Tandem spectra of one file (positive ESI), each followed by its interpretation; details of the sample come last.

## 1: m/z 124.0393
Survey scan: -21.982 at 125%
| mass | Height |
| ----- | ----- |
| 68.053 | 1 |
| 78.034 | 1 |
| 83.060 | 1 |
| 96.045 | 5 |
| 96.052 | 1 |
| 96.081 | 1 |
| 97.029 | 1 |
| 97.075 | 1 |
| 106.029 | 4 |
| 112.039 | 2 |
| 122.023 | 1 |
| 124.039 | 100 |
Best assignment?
C6H6NO2+; most likely C6H5NO2 as [M+H]+. No structure assigned. (p = 0.97). RT 0.1 min. CE 30.
Peak formulas, by exact mass: 124.039 C6H6NO2+ (precursor); 106.029 C6H4NO+ (loss of H2O); 97.029 C5H5O2+ (loss of HCN); 96.045 C5H6NO+ (loss of CO); 78.034 C5H4N+ (loss of CH2O2)
Structure candidates for C6H5NO2 [M+H]+, most likely first: Picolinic acid, O=C(O)c1ccccn1 0.47; other 0.53

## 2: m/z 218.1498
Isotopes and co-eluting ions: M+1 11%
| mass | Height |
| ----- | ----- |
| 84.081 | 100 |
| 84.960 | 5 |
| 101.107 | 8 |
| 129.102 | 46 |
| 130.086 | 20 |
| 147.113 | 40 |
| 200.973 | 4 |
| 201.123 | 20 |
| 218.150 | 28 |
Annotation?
Composition C9H20N3O3+; not identified further. Class: Carboxylic acids and derivatives. (p = 1.00). RT 0.5 min. CE 30.
Peak formulas, by exact mass: 218.150 C9H20N3O3+ (precursor); 201.123 C9H17N2O3+ (loss of NH3); 147.113 C6H15N2O2+ (loss of C3H5NO); 130.086 C6H12NO2+ (loss of C3H8N2O); 129.102 C6H13N2O+ (loss of C3H7NO2); 101.107 C5H13N2+; 84.081 C5H10N+

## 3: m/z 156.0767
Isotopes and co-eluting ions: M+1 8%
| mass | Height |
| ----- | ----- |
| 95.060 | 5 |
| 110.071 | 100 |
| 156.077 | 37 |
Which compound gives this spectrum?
Composition C6H10N3O2+; not identified further. Class: Carboxylic acids and derivatives. Possibly formed in the source. (p = 1.00). RT 0.5 min. CE 30.
Peak formulas, by exact mass: 156.077 C6H10N3O2+ (precursor); 110.071 C5H8N3+ (loss of CH2O2); 95.060 C5H7N2+ (loss of CH3NO2)

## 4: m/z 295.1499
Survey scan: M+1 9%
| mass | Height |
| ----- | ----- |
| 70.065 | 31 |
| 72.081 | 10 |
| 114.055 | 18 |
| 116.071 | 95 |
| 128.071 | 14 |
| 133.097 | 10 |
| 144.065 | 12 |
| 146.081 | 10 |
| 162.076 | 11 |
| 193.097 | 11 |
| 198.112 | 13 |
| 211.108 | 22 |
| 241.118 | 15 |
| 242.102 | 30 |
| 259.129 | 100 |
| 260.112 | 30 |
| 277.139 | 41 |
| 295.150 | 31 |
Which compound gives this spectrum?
C11H23N2O7+; most likely C11H22N2O7 as [M+H]+. No structure assigned. Class: Carboxylic acids and derivatives. (p = 1.00). RT 0.5 min. CE 30.
Peak formulas, by exact mass: 295.150 C11H23N2O7+ (precursor); 277.139 C11H21N2O6+ (loss of H2O); 260.112 C11H18NO6+ (loss of H2O + NH3); 259.129 C11H19N2O5+ (loss of 2 H2O); 242.102 C11H16NO5+ (loss of 2 H2O + NH3); 241.118 C11H17N2O4+ (loss of 3 H2O); 211.108 C10H15N2O3+ (loss of CH8O4); 198.112 C10H16NO3+ (loss of CH7NO4); 193.097 C10H13N2O2+; 162.076 C6H12NO4+; 146.081 C6H12NO3+; 144.065 C6H10NO3+; 133.097 C5H13N2O2+; 128.071 C6H10NO2+; 116.071 C5H10NO2+; 114.055 C5H8NO2+; 72.081 C4H10N+; 70.065 C4H8N+
Structure candidates for C11H22N2O7 [M+H]+, most likely first: NCCCC(NCC(=O)C(O)C(O)C(O)CO)C(=O)O 0.15; NC(CCCNCC(=O)C(O)C(O)C(O)CO)C(=O)O (in silico) 0.12; NC(CCCNCC1(O)OCC(O)C(O)C1O)C(=O)O 0.04; other 0.69

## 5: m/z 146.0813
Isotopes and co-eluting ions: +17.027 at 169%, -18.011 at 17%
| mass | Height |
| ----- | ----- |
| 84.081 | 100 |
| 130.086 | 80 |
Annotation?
Composition C6H12NO3+; not identified further. (p = 0.97). RT 0.5 min. CE 30.
Peak formulas, by exact mass: 84.081 C5H10N+ (loss of CH2O3)

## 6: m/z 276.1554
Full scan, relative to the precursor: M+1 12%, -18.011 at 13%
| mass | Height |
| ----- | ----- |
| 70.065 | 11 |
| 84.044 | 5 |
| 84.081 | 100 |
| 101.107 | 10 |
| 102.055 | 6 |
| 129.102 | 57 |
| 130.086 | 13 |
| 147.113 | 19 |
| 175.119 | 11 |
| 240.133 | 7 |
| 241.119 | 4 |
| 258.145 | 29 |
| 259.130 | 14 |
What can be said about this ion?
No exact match. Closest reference: Lysyl-serine, NCCCCC(N)C(=O)NC(CO)C(=O)O ([M+H]+ 234.1448), shifted by +42.0106 (+C2H2O). That gives C11H21N3O5 ([M+H]+). The link is tentative. RT 0.5 min. CE 30.
Peak formulas, by exact mass: 258.145 C11H20N3O4+ (loss of H2O); 241.119 C11H17N2O4+ (loss of H2O + NH3); 147.113 C6H15N2O2+; 130.086 C6H12NO2+; 129.102 C6H13N2O+; 101.107 C5H13N2+; 84.081 C5H10N+

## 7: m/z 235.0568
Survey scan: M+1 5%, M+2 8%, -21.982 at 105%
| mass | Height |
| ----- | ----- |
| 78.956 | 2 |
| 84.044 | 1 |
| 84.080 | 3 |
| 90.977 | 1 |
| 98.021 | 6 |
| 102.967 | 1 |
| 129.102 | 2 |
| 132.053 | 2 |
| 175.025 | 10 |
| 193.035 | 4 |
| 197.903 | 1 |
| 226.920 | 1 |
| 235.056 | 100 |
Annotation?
Composition C6H13KN4NaO2+; not identified further. This ion alone may not settle the call. (p = 0.98). RT 0.6 min. CE 30.
Peak formulas, by exact mass: 235.056 C6H13KN4NaO2+ (precursor); 193.035 C5H11KN2NaO2+ (loss of CH2N2); 175.025 C5H9KN2NaO+ (loss of CH4N2O); 129.102 C6H13N2O+; 98.021 C2H5NNaO2+; 84.080 C5H10N+; 84.044 C4H6NO+

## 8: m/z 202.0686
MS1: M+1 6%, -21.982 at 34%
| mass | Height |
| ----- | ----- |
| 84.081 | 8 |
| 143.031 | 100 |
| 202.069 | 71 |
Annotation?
C6H13NNaO5+; most likely C6H13NO5 as [M+Na]+. No structure assigned. Class: Organooxygen compounds. (p = 0.97). RT 0.6 min. CE 30.
Peak formulas, by exact mass: 202.069 C6H13NNaO5+ (precursor); 143.031 C4H8NaO4+ (loss of C2H5NO); 84.081 C5H10N+
Structure candidates for C6H13NO5 [M+Na]+, most likely first: Glucosamine, NC1C(O)OC(CO)C(O)C1O 0.30; 2-amino-3,4,5,6-tetrahydroxyhexanal, NC(C=O)C(O)C(O)C(O)CO 0.10; 6-iminohexane-1,2,3,4,5-pentol, N=CC(O)C(O)C(O)C(O)CO 0.03; other 0.57

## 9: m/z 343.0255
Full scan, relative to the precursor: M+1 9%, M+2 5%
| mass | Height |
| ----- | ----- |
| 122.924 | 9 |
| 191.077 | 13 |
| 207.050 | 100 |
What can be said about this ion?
Formula only (level 4): C11H14BrF3N2O2, [M+H]+. RT 0.6 min. CE 30.
Peak formulas, by exact mass: 207.050 C8H8F3NO2+•; 122.924 C2HBrF+

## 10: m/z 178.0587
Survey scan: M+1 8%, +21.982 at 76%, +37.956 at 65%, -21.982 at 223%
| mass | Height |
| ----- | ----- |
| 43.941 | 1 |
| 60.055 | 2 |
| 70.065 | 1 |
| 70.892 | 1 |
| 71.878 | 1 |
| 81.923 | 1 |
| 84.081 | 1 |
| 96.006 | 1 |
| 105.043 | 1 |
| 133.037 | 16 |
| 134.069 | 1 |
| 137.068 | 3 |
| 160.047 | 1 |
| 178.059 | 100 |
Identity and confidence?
C6H9N3NaO2+; most likely C6H9N3O2 as [M+Na]+. No structure assigned. (p = 0.95). RT 0.6 min. CE 30.
Peak formulas, by exact mass: 178.059 C6H9N3NaO2+ (precursor); 134.069 C5H9N3Na+ (loss of CO2); 133.037 C5H6N2NaO+ (loss of CH3NO); 105.043 C4H6N2Na+ (loss of C2H3NO2); 96.006 C2H3NNaO2+ (loss of C4H6N2); 70.065 C4H8N+
Structure candidates for C6H9N3O2 [M+Na]+, most likely first: histidine, NC(Cc1c[nH]cn1)C(=O)O 0.26; other 0.74

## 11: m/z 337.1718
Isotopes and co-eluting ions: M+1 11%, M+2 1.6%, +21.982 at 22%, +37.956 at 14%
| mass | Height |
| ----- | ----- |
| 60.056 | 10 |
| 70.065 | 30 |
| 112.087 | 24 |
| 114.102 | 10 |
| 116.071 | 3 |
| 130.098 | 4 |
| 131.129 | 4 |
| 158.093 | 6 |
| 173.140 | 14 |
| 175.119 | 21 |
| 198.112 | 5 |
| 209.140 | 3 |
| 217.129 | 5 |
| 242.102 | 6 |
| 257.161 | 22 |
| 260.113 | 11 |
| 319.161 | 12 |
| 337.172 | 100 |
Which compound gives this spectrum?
C12H25N4O7+; most likely C12H24N4O7 as [M+H]+. No structure assigned. (p = 0.99). RT 0.6 min. CE 30.
Peak formulas, by exact mass: 337.172 C12H25N4O7+ (precursor); 319.161 C12H23N4O6+ (loss of H2O); 260.113 C11H18NO6+ (loss of CH7N3O); 257.161 C11H21N4O3+ (loss of CH4O4); 242.102 C11H16NO5+ (loss of CH9N3O2); 217.129 C8H17N4O3+; 209.140 C10H17N4O+; 198.112 C10H16NO3+; 175.119 C6H15N4O2+; 173.140 C7H17N4O+; 158.093 C6H12N3O2+; 131.129 C5H15N4+; 130.098 C5H12N3O+; 116.071 C5H10NO2+; 114.102 C5H12N3+; 112.087 C5H10N3+; 70.065 C4H8N+
Structure candidates for C12H24N4O7 [M+H]+, most likely first: N2-Fructopyranosylarginine, N=C(N)NCCCC(NCC1(O)OCC(O)C(O)C1O)C(=O)O 0.22; NC(N)=NCCCC(NCC(=O)C(O)C(O)C(O)CO)C(=O)O 0.09; NC(N)=NCCCC(NC1C(O)OC(CO)C(O)C1O)C(=O)O 0.05; other 0.64

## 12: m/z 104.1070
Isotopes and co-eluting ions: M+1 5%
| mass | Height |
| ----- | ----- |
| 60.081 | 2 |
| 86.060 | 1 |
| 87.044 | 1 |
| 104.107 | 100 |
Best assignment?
Composition C5H14NO+; not identified further. Class: Organonitrogen compounds. Possibly formed in the source. (p = 0.95). RT 0.6 min. CE 30.
Peak formulas, by exact mass: 104.107 C5H14NO+ (precursor); 60.081 C3H10N+ (loss of C2H4O)

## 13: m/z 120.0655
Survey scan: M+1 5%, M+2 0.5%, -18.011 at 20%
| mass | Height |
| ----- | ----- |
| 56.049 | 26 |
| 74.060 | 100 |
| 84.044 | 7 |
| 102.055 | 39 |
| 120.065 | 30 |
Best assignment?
Composition C4H10NO3+; not identified further. Class: Carboxylic acids and derivatives. (p = 1.00). RT 0.6 min. CE 30.
Peak formulas, by exact mass: 120.065 C4H10NO3+ (precursor); 102.055 C4H8NO2+ (loss of H2O); 84.044 C4H6NO+ (loss of 2 H2O); 74.060 C3H8NO+ (loss of CH2O2); 56.049 C3H6N+ (loss of CH2O2 + H2O)

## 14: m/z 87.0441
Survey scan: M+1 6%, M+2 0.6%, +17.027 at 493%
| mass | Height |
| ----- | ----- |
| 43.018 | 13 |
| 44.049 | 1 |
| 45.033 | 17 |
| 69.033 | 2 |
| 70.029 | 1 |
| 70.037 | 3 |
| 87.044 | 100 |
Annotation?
Composition C4H7O2+; not identified further. (p = 0.98). RT 0.6 min. CE 30.
Peak formulas, by exact mass: 87.044 C4H7O2+ (precursor); 69.033 C4H5O+ (loss of H2O); 45.033 C2H5O+ (loss of C2H2O); 43.018 C2H3O+ (loss of C2H4O)

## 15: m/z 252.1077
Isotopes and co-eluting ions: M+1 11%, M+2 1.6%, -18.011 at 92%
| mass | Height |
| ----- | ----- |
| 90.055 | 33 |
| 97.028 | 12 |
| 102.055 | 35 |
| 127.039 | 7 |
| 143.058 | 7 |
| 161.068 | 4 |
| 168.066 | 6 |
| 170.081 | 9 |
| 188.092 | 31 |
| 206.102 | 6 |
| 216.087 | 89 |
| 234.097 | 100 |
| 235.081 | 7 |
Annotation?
C9H18NO7+; most likely C9H17NO7 as [M+H]+. No structure assigned. Class: Carboxylic acids and derivatives. (p = 1.00). RT 0.6 min. CE 30.
Peak formulas, by exact mass: 235.081 C9H15O7+ (loss of NH3); 234.097 C9H16NO6+ (loss of H2O); 216.087 C9H14NO5+ (loss of 2 H2O); 206.102 C8H16NO5+ (loss of CH2O2); 188.092 C8H14NO4+ (loss of CH2O2 + H2O); 170.081 C8H12NO3+ (loss of CH6O4); 168.066 C8H10NO3+ (loss of CH8O4); 127.039 C6H7O3+; 102.055 C4H8NO2+; 97.028 C5H5O2+; 90.055 C3H8NO2+
Structure candidates for C9H17NO7 [M+H]+, most likely first: N-(1-Deoxy-1-fructosyl)alanine, CC(NCC1(O)OC(CO)C(O)C1O)C(=O)O 0.21; N-(1-deoxy-fructopyranos-1-yl)-alanine betaine, CC(NCC1(O)OCC(O)C(O)C1O)C(=O)O 0.16; CC(NC(C=O)C(O)C(O)C(O)CO)C(=O)O 0.14; CC(NCC(=O)C(O)C(O)C(O)CO)C(=O)O 0.04; other 0.45

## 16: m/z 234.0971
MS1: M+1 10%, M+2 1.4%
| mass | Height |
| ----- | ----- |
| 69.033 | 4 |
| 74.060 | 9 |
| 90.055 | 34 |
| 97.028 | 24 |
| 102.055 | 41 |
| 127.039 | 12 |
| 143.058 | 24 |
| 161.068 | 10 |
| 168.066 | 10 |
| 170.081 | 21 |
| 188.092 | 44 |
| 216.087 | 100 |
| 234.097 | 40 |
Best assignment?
Composition C9H16NO6+; not identified further. Class: Carboxylic acids and derivatives. (p = 1.00). RT 0.6 min. CE 30.
Peak formulas, by exact mass: 234.097 C9H16NO6+ (precursor); 216.087 C9H14NO5+ (loss of H2O); 188.092 C8H14NO4+ (loss of CH2O2); 170.081 C8H12NO3+ (loss of CH2O2 + H2O); 168.066 C8H10NO3+ (loss of CH6O3); 127.039 C6H7O3+; 102.055 C4H8NO2+; 97.028 C5H5O2+; 90.055 C3H8NO2+; 74.060 C3H8NO+; 69.033 C4H5O+

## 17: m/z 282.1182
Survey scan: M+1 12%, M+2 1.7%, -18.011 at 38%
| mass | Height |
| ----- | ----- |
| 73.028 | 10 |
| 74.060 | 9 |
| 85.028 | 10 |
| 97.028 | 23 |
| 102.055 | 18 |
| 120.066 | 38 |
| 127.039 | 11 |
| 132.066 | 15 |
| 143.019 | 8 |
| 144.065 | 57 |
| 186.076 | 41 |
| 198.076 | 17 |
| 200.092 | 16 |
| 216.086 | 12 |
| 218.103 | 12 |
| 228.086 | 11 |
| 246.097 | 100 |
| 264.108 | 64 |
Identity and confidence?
C10H20NO8+; most likely C10H19NO8 as [M+H]+. No structure assigned. (p = 0.98). RT 0.6 min. CE 30.
Peak formulas, by exact mass: 264.108 C10H18NO7+ (loss of H2O); 246.097 C10H16NO6+ (loss of 2 H2O); 228.086 C10H14NO5+ (loss of 3 H2O); 218.103 C9H16NO5+ (loss of CH2O2 + H2O); 216.086 C9H14NO5+ (loss of CH6O3); 200.092 C9H14NO4+ (loss of CH6O4); 198.076 C9H12NO4+ (loss of CH8O4); 186.076 C8H12NO4+ (loss of C2H8O4); 144.065 C6H10NO3+; 143.019 C2H7O7+; 132.066 C5H10NO3+; 127.039 C6H7O3+; 120.066 C4H10NO3+; 102.055 C4H8NO2+; 97.028 C5H5O2+; 85.028 C4H5O2+; 74.060 C3H8NO+; 73.028 C3H5O2+
Structure candidates for C10H19NO8 [M+H]+, most likely first: CC(O)C(NCC1(O)OCC(O)C(O)C1O)C(=O)O 0.09; CC(O)C(NCC(=O)C(O)C(O)C(O)CO)C(=O)O 0.06; CC(O)C(NC(C=O)C(O)C(O)C(O)CO)C(=O)O (in silico) 0.06; N-(1-Deoxy-1-fructosyl)threonine, CC(O)C(NCC1(O)OC(CO)C(O)C1O)C(=O)O 0.04; other 0.75

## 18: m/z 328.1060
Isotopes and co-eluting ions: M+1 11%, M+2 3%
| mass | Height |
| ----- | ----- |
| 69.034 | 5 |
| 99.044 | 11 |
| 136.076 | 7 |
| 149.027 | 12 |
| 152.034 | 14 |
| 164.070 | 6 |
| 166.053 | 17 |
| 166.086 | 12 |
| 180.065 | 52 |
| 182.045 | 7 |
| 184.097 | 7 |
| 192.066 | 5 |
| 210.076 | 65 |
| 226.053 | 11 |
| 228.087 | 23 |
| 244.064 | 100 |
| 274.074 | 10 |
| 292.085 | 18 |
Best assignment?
C11H22NO8S+; most likely C11H21NO8S as [M+H]+. No structure assigned. Class: Carboxylic acids and derivatives. (p = 0.93). RT 0.6 min. CE 30.
Peak formulas, by exact mass: 292.085 C11H18NO6S+ (loss of 2 H2O); 274.074 C11H16NO5S+ (loss of 3 H2O); 244.064 C10H14NO4S+ (loss of CH8O4); 228.087 C10H14NO5+; 226.053 C10H12NO3S+; 210.076 C10H12NO4+; 192.066 C10H10NO3+; 184.097 C9H14NO3+; 182.045 C8H8NO4+; 180.065 C9H10NO3+; 166.086 C9H12NO2+; 166.053 C5H12NO3S+; 164.070 C9H10NO2+; 152.034 C7H6NO3+; 149.027 C5H9O3S+; 136.076 C8H10NO+; 99.044 C5H7O2+; 69.034 C4H5O+
Structure candidates for C11H21NO8S [M+H]+, most likely first: CS(=O)CCC(NCC(=O)C(O)C(O)C(O)CO)C(=O)O (in silico) 0.13; other 0.87

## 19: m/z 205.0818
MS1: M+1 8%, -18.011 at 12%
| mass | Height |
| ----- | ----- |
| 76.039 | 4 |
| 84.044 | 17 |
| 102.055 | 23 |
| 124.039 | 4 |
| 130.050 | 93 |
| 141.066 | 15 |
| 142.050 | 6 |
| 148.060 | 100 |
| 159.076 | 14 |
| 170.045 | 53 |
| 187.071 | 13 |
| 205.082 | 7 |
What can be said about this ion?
Composition C7H13N2O5+; not identified further. Class: Carboxylic acids and derivatives. (p = 1.00). RT 0.6 min. CE 30.
Peak formulas, by exact mass: 205.082 C7H13N2O5+ (precursor); 187.071 C7H11N2O4+ (loss of H2O); 170.045 C7H8NO4+ (loss of H2O + NH3); 159.076 C6H11N2O3+ (loss of CH2O2); 148.060 C5H10NO4+ (loss of C2H3NO); 142.050 C6H8NO3+ (loss of CH5NO2); 141.066 C6H9N2O2+ (loss of CH2O2 + H2O); 130.050 C5H8NO3+ (loss of C2H5NO2); 124.039 C6H6NO2+ (loss of CH7NO3); 102.055 C4H8NO2+; 84.044 C4H6NO+; 76.039 C2H6NO2+

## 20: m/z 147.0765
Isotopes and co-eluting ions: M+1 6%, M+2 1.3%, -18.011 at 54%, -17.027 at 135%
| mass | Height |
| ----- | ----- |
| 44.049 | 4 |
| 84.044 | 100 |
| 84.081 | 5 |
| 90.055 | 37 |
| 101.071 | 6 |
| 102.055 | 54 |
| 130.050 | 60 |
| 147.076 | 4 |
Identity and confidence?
C5H11N2O3+; most likely C5H10N2O3 as [M+H]+. No structure assigned. Class: Carboxylic acids and derivatives. (p = 0.94). RT 0.6 min. CE 30.
Peak formulas, by exact mass: 147.076 C5H11N2O3+ (precursor); 130.050 C5H8NO3+ (loss of NH3); 102.055 C4H8NO2+ (loss of CH3NO); 101.071 C4H9N2O+ (loss of CH2O2); 90.055 C3H8NO2+ (loss of C2H3NO); 84.044 C4H6NO+ (loss of CH5NO2); 44.049 C2H6N+
Structure candidates for C5H10N2O3 [M+H]+, most likely first: Glycyl-Alanine, CC(NC(=O)CN)C(=O)O 0.07; Glutamine, NC(=O)CCC(N)C(=O)O 0.05; other 0.88

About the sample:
Organism or sample type: Lacticaseibacillus casei
MS platform: Thermo Orbitrap Exploris 120
Material: bacterial cells
Method: positive ion mode, reversed phase
Genotype: wild type
Dose: 1.5 mM
Time: 2 hours
Treatment: hydrogen peroxide oxidative stress
Medium: MRS
Study: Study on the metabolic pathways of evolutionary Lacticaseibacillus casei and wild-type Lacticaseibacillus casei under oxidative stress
